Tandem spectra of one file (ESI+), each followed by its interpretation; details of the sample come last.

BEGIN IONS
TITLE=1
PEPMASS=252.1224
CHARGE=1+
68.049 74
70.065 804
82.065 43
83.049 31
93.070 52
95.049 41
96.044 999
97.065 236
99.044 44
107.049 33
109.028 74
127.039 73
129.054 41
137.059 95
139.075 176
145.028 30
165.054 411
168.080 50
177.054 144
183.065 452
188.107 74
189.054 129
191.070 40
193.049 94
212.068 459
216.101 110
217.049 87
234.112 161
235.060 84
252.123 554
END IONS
C13H18NO4+; most likely C13H17NO4 as [M+H]+. No structure assigned. RT = 145 s.
Structure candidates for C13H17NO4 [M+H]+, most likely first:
cladosporiumin E, CC(C)=C1NC(=O)C(=C(O)C=CCC(C)O)C1=O, p=30%
Lecanicilliumin B, CC(C)=C1NC(=O)C(O)(C2C=CCC(C)O2)C1=O, p=5%
CC1=C(CCC=CC(=O)O)OC2CCCN2C1=O (in silico), p=4%
other, p=61%
Fragment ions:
m/z 252.123 C13H18NO4+ precursor
m/z 234.112 C13H16NO3+ (loss of H2O)
m/z 216.101 C13H14NO2+ (loss of 2 H2O)
m/z 193.049 C10H9O4+ (loss of C3H9N)
m/z 191.070 C11H11O3+ (loss of C2H7NO)
m/z 189.054 C11H9O3+ (loss of C2H9NO)
m/z 188.107 C12H14NO+ (loss of CH2O2 + H2O)
m/z 183.065 C9H11O4+ (loss of C4H7N)
m/z 177.054 C10H9O3+ (loss of C3H9NO)
m/z 168.080 C12H10N+ (loss of CH8O4)
m/z 165.054 C9H9O3+ (loss of C4H9NO)
m/z 139.075 C8H11O2+
m/z 137.059 C8H9O2+
m/z 129.054 C6H9O3+
m/z 127.039 C6H7O3+
m/z 109.028 C6H5O2+
m/z 99.044 C5H7O2+
m/z 97.065 C6H9O+
m/z 96.044 C5H6NO+
m/z 95.049 C6H7O+
m/z 93.070 C7H9+
m/z 82.065 C5H8N+
m/z 70.065 C4H8N+
m/z 68.049 C4H6N+

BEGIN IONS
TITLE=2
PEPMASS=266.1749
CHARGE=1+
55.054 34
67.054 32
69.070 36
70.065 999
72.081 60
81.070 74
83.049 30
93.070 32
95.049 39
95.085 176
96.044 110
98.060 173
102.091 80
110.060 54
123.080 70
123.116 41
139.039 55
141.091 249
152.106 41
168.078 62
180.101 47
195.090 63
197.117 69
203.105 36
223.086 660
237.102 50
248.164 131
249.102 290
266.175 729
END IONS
Ion formula C15H24NO3+; adduct and structure open. RT = 147 s.
Fragment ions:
m/z 266.175 C15H24NO3+ precursor
m/z 248.164 C15H22NO2+ (loss of H2O)
m/z 197.117 C11H17O3+ (loss of C4H7N)
m/z 180.101 C10H14NO2+ (loss of C5H10O)
m/z 152.106 C9H14NO+
m/z 141.091 C8H13O2+
m/z 139.039 C7H7O3+
m/z 123.116 C9H15+
m/z 123.080 C8H11O+
m/z 110.060 C6H8NO+
m/z 102.091 C5H12NO+
m/z 98.060 C5H8NO+
m/z 96.044 C5H6NO+
m/z 95.085 C7H11+
m/z 81.070 C6H9+
m/z 72.081 C4H10N+
m/z 70.065 C4H8N+

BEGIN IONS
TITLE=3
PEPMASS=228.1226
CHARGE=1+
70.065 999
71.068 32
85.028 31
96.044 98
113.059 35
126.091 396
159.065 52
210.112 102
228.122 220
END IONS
C11H18NO4+; most likely C11H17NO4 as [M+H]+. No structure assigned. RT = 148 s.
Fragment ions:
m/z 228.122 C11H18NO4+ precursor
m/z 210.112 C11H16NO3+ (loss of H2O)
m/z 159.065 C7H11O4+ (loss of C4H7N)
m/z 126.091 C7H12NO+
m/z 96.044 C5H6NO+
m/z 70.065 C4H8N+

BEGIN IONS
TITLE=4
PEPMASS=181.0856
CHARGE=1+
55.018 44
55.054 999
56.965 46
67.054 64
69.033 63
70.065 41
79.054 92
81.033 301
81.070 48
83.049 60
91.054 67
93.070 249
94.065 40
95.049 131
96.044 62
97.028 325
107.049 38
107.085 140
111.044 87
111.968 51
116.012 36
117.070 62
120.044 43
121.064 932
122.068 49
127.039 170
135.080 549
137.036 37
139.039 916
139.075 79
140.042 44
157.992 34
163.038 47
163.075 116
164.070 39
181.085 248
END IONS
Ion formula C10H13O3+; adduct and structure open. RT = 148 s.
Fragment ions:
m/z 181.085 C10H13O3+ precursor
m/z 163.075 C10H11O2+ (loss of H2O)
m/z 139.075 C8H11O2+ (loss of C2H2O)
m/z 139.039 C7H7O3+ (loss of C3H6)
m/z 135.080 C9H11O+ (loss of CH2O2)
m/z 127.039 C6H7O3+ (loss of C4H6)
m/z 121.064 C8H9O+ (loss of C2H4O2)
m/z 117.070 C9H9+ (loss of CH2O2 + H2O)
m/z 111.044 C6H7O2+ (loss of C4H6O)
m/z 107.085 C8H11+ (loss of C2H2O3)
m/z 97.028 C5H5O2+ (loss of C5H8O)
m/z 95.049 C6H7O+ (loss of C4H6O2)
m/z 93.070 C7H9+ (loss of C3H4O3)
m/z 91.054 C7H7+ (loss of C3H6O3)
m/z 83.049 C5H7O+ (loss of C5H6O2)
m/z 81.070 C6H9+
m/z 81.033 C5H5O+
m/z 79.054 C6H7+
m/z 69.033 C4H5O+
m/z 67.054 C5H7+
m/z 55.054 C4H7+
m/z 55.018 C3H3O+

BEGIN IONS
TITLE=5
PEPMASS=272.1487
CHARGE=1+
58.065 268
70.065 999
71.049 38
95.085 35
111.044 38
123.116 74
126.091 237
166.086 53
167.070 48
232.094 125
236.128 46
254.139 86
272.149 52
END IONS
Ion formula C13H22NO5+; adduct and structure open. RT = 149 s.
Fragment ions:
m/z 272.149 C13H22NO5+ precursor
m/z 254.139 C13H20NO4+ (loss of H2O)
m/z 236.128 C13H18NO3+ (loss of 2 H2O)
m/z 167.070 C9H11O3+
m/z 166.086 C9H12NO2+
m/z 126.091 C7H12NO+
m/z 123.116 C9H15+
m/z 70.065 C4H8N+
m/z 58.065 C3H8N+

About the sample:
Study organism: Alternaria
Acquired on: Q Exactive
Preparation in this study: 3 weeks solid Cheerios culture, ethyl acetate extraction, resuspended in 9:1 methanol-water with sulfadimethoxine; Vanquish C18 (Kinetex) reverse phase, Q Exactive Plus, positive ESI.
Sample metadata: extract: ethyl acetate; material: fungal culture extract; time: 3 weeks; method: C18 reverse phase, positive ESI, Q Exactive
Data set: Chemical and Genetic Fungal Diversity
Keywords: LCMS, ALTERNARIA
